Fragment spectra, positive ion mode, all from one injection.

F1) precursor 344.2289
59.061:1302 69.034:498(C4H5O+) 85.029:461(C4H5O2+) 87.045:787(C4H7O2+) 88.113:3764 89.060:9999(C4H9O2+) 102.092:474 133.086:4685(C6H13O3+) 135.081:1043(C9H11O+) 165.076:801(C6H13O5+) 177.113:1007(C8H17O4+) 187.060:591(C8H11O5+) 327.202:6503(C14H31O8+) 328.205:780
Result: Composition C14H34NO8+; not identified further. Class: Organooxygen compounds. Observed at 1.7 min.

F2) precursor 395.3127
59.061:9999(C2H7N2+) 74.097:1830(C4H12N+) 75.101:309 88.113:254 96.922:238 102.128:2086(C6H16N+) 103.132:445
Result: Composition C19H43N2O6+; not identified further. This ion alone may not settle the call. Observed at 1.7 min.

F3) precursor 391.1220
57.071:627(C4H9+) 59.061:747 71.086:1280(C5H11+) 88.113:324 102.128:5112 149.024:9999(C8H5O3+) 150.027:413 167.034:1189(C8H7O4+) 391.122:2322(C14H24NaO11+ precursor)
Result: Ion C14H24NaO11+, likely [M+Na]+ of C14H24O11; structure open. This ion alone may not settle the call. Observed at 1.8 min.

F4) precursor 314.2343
59.061:4267 60.082:884(C3H10N+) 69.071:341 85.029:9999(C4H5O2+) 86.032:340 89.060:352 103.040:1308(C4H7O3+) 227.119:946 241.098:384 255.114:1153 255.159:724(C14H23O4+) 283.108:430 287.140:429 314.233:4936(C17H32NO4+ precursor)
Result: Fragments are those of a acylcarnitine. Mass fits CAR 10:1, C17H31NO4, as [M+H]+. Double-bond position and branching are not determined. Observed at 1.8 min.

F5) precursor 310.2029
59.050:1374(C3H7O+) 59.061:875 60.082:509(C3H10N+) 75.045:3130(C3H7O2+) 81.071:613(C6H9+) 85.029:9999(C4H5O2+) 93.071:515(C7H9+) 103.076:3186(C5H11O2+) 119.050:1011(C8H7O+) 121.102:898(C9H13+) 195.040:504 251.128:600(C14H19O4+) 268.996:706 310.202:4260(C17H28NO4+ precursor)
Result: Fragments are those of a acylcarnitine. Mass fits CAR 10:3, C17H27NO4, as [M+H]+. Observed at 1.8 min.

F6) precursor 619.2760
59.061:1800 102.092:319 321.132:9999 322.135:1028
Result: Unknown. Observed at 1.9 min.

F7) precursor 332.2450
59.061:4804 60.082:1077(C3H10N+) 75.045:1210(C3H7O2+) 85.029:9999(C4H5O2+) 113.060:939(C6H9O2+) 193.042:881 212.999:1946 227.118:890 241.098:4101 255.113:4270 269.056:955 283.108:4148 301.118:4548 332.244:6537(C17H34NO5+ precursor)
Result: CAR 10:0;O, C17H33NO5, [M+H]+; acylcarnitine by its class-specific fragments. Observed at 1.9 min.

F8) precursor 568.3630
59.061:3584 60.082:575(C3H10N+) 86.097:2231(C5H12N+) 88.113:1835(C5H14N+) 102.092:695(C5H12NO+) 102.128:417(C6H16N+) 104.108:6161(C5H14NO+) 119.050:460(C8H7O+) 125.000:831(C2H6O4P+) 184.074:9999 518.326:1885(C26H49NO7P+) 536.335:1201(C26H51NO8P+) 550.352:1416(C27H53NO8P+) 568.364:728(C27H55NO9P+ precursor)
Result: Ion C27H55NO9P+, likely [M+H]+ of C27H54NO9P; structure open. Observed at 2.0 min.
Candidates for C27H54NO9P [M+H]+, with the chance of each: COC(=O)CCCCCCCCCCCCCCCCC(=O)OCC(O)COP(=O)([O-])OCC[N+](C)(C)C (in silico) 0.14; other 0.86

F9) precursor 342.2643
59.061:818 60.082:890(C3H10N+) 81.071:641(C6H9+) 83.086:433(C6H11+) 85.029:9999(C4H5O2+) 88.113:1068(C5H14N+) 97.102:356 99.045:756(C5H7O2+) 107.086:412(C8H11+) 121.102:576(C9H13+) 163.148:839(C12H19+) 181.159:503(C12H21O+) 283.190:524(C16H27O4+) 342.265:5136(C19H36NO4+ precursor)
Result: [M+H]+ of CAR 12:1, C19H35NO4 (rule-based lipid annotation). Double-bond position and branching are not determined. Observed at 2.0 min.

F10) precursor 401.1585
59.061:1586 88.113:1044 91.055:489(C7H7+) 102.128:218 105.071:243 109.065:242 111.045:540(C6H7O2+) 119.050:9999(C8H7O+) 119.086:552(C9H11+) 120.053:518 129.055:226 265.108:638(C14H17O5+) 345.111:219 383.148:407
Result: Ion C22H25O7+, likely [M+H]+ of C22H24O7; structure open. Class: Benzene and substituted derivatives. Observed at 2.1 min.
Candidates for C22H24O7 [M+H]+, with the chance of each: Cc1ccc(C(=O)OCC2OC(O)C(C)(O)C2OC(=O)c2ccc(C)cc2)cc1 0.28; other 0.72

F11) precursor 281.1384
57.034:827(C3H5O+) 61.029:1080(C2H5O2+) 69.034:4355(C4H5O+) 81.034:509(C5H5O+) 83.050:1313(C5H7O+) 85.029:1510(C4H5O2+) 91.040:951(C3H7O3+) 107.086:6118(C8H11+) 111.045:1051(C6H7O2+) 119.086:823(C9H11+) 129.055:1139(C6H9O3+) 135.081:9999(C9H11O+) 136.084:721 147.066:785(C6H11O4+)
Result: Composition C15H21O5+; not identified further. Observed at 2.1 min.
Candidates for C15H22O6 [M+H-H2O]+, with the chance of each: Cc1ccc(C2OC(CO)C(O)C(C(O)CO)O2)cc1C 0.27; Cc1ccc(C2OCC(O)C(C(O)C(O)CO)O2)cc1C 0.09; Cc1ccc(C2OCC(O)C(C(O)C(O)CO)O2)c(C)c1 0.07; other 0.57

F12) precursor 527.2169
71.050:1152(C4H7O+) 83.050:3549(C5H7O+) 101.060:607(C5H9O2+) 113.000:277 127.016:9999(C2H8O4P+) 179.047:955(C6H12O4P+) 189.032:5781(C7H10O4P+) 197.058:862(C6H14O5P+) 227.068:5527(C7H16O6P+) 241.063:1715(C11H14O4P+) 245.094:2414(C11H18O4P+) 401.210:3515(C20H34O6P+) 402.213:578 527.219:4238(C22H41O10P2+ precursor)
Result: Ion C22H41O10P2+, likely [M+H]+ of C22H40O10P2; structure open. Observed at 2.1 min.
Candidates for C22H40O10P2 [M+H]+, with the chance of each: COP(=O)(OC)OCC(CO)(CO)COP(=O)(OC)Oc1ccc(C(C)(C)C)cc1C(C)(C)C (in silico) 0.13; COP(=O)(OC)OCC(CO)(CO)COP(=O)(OC)Oc1c(C(C)(C)C)cccc1C(C)(C)C (in silico) 0.04; other 0.83

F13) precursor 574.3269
60.082:685(C3H10N+) 86.097:2411(C5H12N+) 88.113:274 104.108:6391(C5H14NO+) 125.000:1128 127.016:369 184.074:9999 185.078:319 528.222:332 529.224:218 556.316:383 574.328:4133(C26H54ClNO8P+ precursor)
Result: Composition C26H54ClNO8P+; not identified further. Observed at 2.1 min.
Candidates for C26H54ClNO8P [M]+, with the chance of each: CCCCCCCCC(O)C(Cl)CCCCCCCC(=O)OC(CO)CO[P+]([O-])(O)OCC[N+](C)(C)C 0.14; other 0.86

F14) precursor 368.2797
59.061:475 60.082:1053(C3H10N+) 67.055:473(C5H7+) 69.071:442(C5H9+) 81.071:816(C6H9+) 85.029:9999(C4H5O2+) 91.929:391 95.086:668(C7H11+) 109.102:349 119.050:893(C8H7O+) 144.103:431(C7H14NO2+) 147.081:480(C10H11O+) 189.164:424(C14H21+) 368.281:6777(C21H38NO4+ precursor)
Result: CAR 14:2, C21H37NO4, [M+H]+; acylcarnitine by its class-specific fragments. Observed at 2.2 min.

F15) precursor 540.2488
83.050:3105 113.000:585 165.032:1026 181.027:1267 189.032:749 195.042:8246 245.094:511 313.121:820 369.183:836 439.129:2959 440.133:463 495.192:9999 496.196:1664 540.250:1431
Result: Unknown. Observed at 2.3 min.

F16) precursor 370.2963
59.061:1284 60.082:959(C3H10N+) 69.071:382 83.050:713(C5H7O+) 85.029:9999(C4H5O2+) 86.032:294 88.113:423(C5H14N+) 99.045:625(C5H7O2+) 121.102:258 135.117:243 144.102:406(C7H14NO2+) 311.222:344 370.296:5424(C21H40NO4+ precursor)
Result: Level 3: CAR 14:1 | C21H39NO4 | [M+H]+. Observed at 2.5 min.

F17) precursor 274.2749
57.071:668(C4H9+) 70.066:520 88.076:1269 91.934:302 95.050:328 102.092:209 106.087:685 126.128:621 141.001:885 158.028:923 167.107:416 214.090:569 256.264:395(C16H34NO+) 274.275:9999(C16H36NO2+ precursor)
Result: Composition C16H36NO2+; not identified further. Class: Fatty Acyls. Observed at 2.5 min.

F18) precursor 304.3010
58.066:1969(C3H8N+) 69.034:252 91.055:6450(C7H7+) 92.058:321 113.060:3176 114.064:209 212.238:2480(C14H30N+) 213.241:192 304.301:9999(C21H38N+ precursor)
Result: [M]+ of C21H38N: Benzododecinium, CCCCCCCCCCCC[N+](C)(C)Cc1ccccc1, or an isomer much like it. Class: Benzene and substituted derivatives. Observed at 2.6 min.
Candidates for C21H38N [M]+, with the chance of each: Benzododecinium, CCCCCCCCCCCC[N+](C)(C)Cc1ccccc1 0.99; other 0.01

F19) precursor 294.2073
57.071:1661(C4H9+) 91.931:500 161.096:4531(C11H13O+) 162.100:420 165.055:1554(C9H9O3+) 175.112:807(C12H15O+) 179.107:1117(C11H15O2+) 203.107:3967 204.111:307 221.118:9999(C13H17O3+) 222.121:979 277.181:607(C17H25O3+) 277.217:802 294.208:340(C17H28NO3+ precursor)
Result: Composition C17H28NO3+; not identified further. Observed at 2.6 min.

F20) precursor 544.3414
59.061:300 60.082:353 86.097:1725(C5H12N+) 104.108:597(C5H14NO+) 116.144:223 125.000:903(C2H6O4P+) 132.139:213 184.074:9999 185.077:353 544.342:1025(C28H51NO7P+ precursor)
Result: Level 3: LPC 20:4 | C28H50NO7P | [M+H]+. Observed at 2.7 min.

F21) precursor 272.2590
57.071:284 70.066:236 71.086:206 86.061:962(C4H8NO+) 91.933:340 100.076:2085(C5H10NO+) 254.248:9999(C16H32NO+) 255.252:1193 272.259:3247(C16H34NO2+ precursor)
Result: Ion C16H34NO2+, likely [M+H]+ of C16H33NO2; structure open. Observed at 2.8 min.
Candidates for C16H33NO2 [M+H]+, with the chance of each: CCCCCCCCCCCCN1CCOC(O)C1 (in silico) 0.11; other 0.89

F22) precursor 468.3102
59.061:641 60.082:454(C3H10N+) 86.097:2126(C5H12N+) 104.108:4780(C5H14NO+) 125.000:964(C2H6O4P+) 184.074:9999 185.077:300 285.243:233 450.298:489(C22H45NO6P+) 468.310:3708(C22H47NO7P+ precursor)
Result: Lipid: LPC 14:0 (C22H46NO7P, [M+H]+). Observed at 2.8 min.

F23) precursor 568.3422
59.061:307 60.082:436(C3H10N+) 86.097:1932(C5H12N+) 104.108:1181(C5H14NO+) 125.000:1042(C2H6O4P+) 184.074:9999 185.077:280 568.341:1188(C30H51NO7P+ precursor)
Result: Fragments are those of a lysophosphatidylcholine. Mass fits LPC 22:6, C30H50NO7P, as [M+H]+. Observed at 2.8 min.

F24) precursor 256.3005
57.071:225(C4H9+) 59.061:75 60.082:897(C3H10N+) 70.066:72 71.086:168(C5H11+) 85.102:84(C6H13+) 88.076:215 91.930:72 256.300:9999(C17H38N+ precursor)
Result: Composition C17H38N+; not identified further. Observed at 2.8 min.

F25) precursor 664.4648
57.071:2107(C4H9+) 59.061:4848 71.086:3447(C5H11+) 87.045:1372(C4H7O2+) 88.113:1058 89.060:9999(C4H9O2+) 91.931:3132 121.065:2353(C8H9O+) 133.086:5248(C6H13O3+) 177.113:1489(C8H17O4+) 233.191:1839(C16H25O+) 277.216:2477(C18H29O2+) 647.438:3610(C34H63O11+) 664.465:4458(C34H66NO11+ precursor)
Result: Ion C34H66NO11+, likely [M+NH4]+ of C34H62O11; structure open. Observed at 2.8 min.
Candidates for C34H62O11 [M+NH4]+, with the chance of each: Oxtoxynol-10, CC(C)(C)CC(C)(C)c1ccc(OCCOCCOCCOCCOCCOCCOCCOCCOCCOCCO)cc1 0.47; CCCCCCCCc1ccc(OCCOCCOCCOCCOCCOCCOCCOCCOCCOCCO)cc1 0.12; CCCCCC(C)(C)c1ccc(OCCOCCOCCOCCOCCOCCOCCOCCOCCOCCO)cc1 0.04; other 0.37

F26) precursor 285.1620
57.071:1808(C4H9+) 91.055:331 95.050:1283 147.117:529(C11H15+) 173.037:9999(C7H10O3P+) 174.040:615 229.099:7070(C11H18O3P+) 230.103:634
Result: Ion C15H26O3P+, likely [M+H]+ of C15H25O3P; structure open. Class: Benzene and substituted derivatives. Observed at 2.9 min.
Candidates for C15H25O3P [M+H]+, with the chance of each: (2,4-ditert-butylphenoxy)-methylphosphinic acid, CC(C)(C)c1ccc(OP(C)(=O)O)c(C(C)(C)C)c1 0.32; (2,4-ditert-butylphenyl) methyl hydrogen phosphite, COP(O)Oc1ccc(C(C)(C)C)cc1C(C)(C)C 0.18; other 0.50

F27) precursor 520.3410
59.061:241 60.082:430(C3H10N+) 86.097:1769(C5H12N+) 104.108:1518(C5H14NO+) 125.000:961(C2H6O4P+) 184.074:9999 185.078:323 520.342:1485(C26H51NO7P+ precursor)
Result: [M+H]+ of LPC 18:2, C26H50NO7P (rule-based lipid annotation). Observed at 2.9 min.

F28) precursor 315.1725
57.071:1319(C4H9+) 91.055:241 127.016:413(C2H8O4P+) 147.117:324 203.047:9999(C8H12O4P+) 204.051:648 259.110:7289(C12H20O4P+) 260.113:877 279.280:447 315.172:887(C16H28O4P+ precursor)
Result: Ion C16H28O4P+, likely [M+H]+ of C16H27O4P; structure open. Class: Organic phosphoric acids and derivatives. Observed at 2.9 min.
Candidates for C16H27O4P [M+H]+, with the chance of each: COP(=O)(OC)Oc1ccc(C(C)(C)C)cc1C(C)(C)C (in silico) 0.19; other 0.81

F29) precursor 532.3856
57.071:2448(C4H9+) 59.061:4628 71.086:4545(C5H11+) 88.113:6074 89.061:9999 121.065:3051(C8H9O+) 133.086:5463 165.091:1948(C10H13O2+) 177.113:1993 233.191:2438(C16H25O+) 277.217:2651(C18H29O2+) 403.233:1858(C20H35O8+) 515.359:6845(C28H51O8+) 532.387:3369(C28H54NO8+ precursor)
Result: Composition C28H54NO8+; not identified further. Class: Benzene and substituted derivatives. Observed at 3.0 min.

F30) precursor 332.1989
57.071:1083(C4H9+) 58.066:327 59.061:270 91.932:373 95.086:272 119.086:1791(C9H11+) 151.076:1703 203.047:9999(C8H12O4P+) 204.051:314 259.110:9521(C12H20O4P+) 260.112:682 280.264:1030 315.174:5971(C16H28O4P+) 316.177:1048
Result: Ion C16H31NO4P+, likely [M+NH4]+ of C16H27O4P; structure open. Observed at 3.0 min.
Candidates for C16H27O4P [M+NH4]+, with the chance of each: COP(=O)(OC)Oc1ccc(C(C)(C)C)cc1C(C)(C)C (in silico) 0.06; COP(=O)(OC)Oc1cc(C(C)(C)C)cc(C(C)(C)C)c1 (in silico) 0.05; COP(=O)(OC)c1cc(C(C)(C)C)c(O)c(C(C)(C)C)c1 (in silico) 0.03; other 0.86

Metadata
Organism or sample type: Homo sapiens
Acquired on: Q-Exactive
Preparation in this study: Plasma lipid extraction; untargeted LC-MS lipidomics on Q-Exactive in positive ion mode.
Material: plasma
Method: positive mode LC-MS, Q-Exactive
Clinical group: normal control
Project: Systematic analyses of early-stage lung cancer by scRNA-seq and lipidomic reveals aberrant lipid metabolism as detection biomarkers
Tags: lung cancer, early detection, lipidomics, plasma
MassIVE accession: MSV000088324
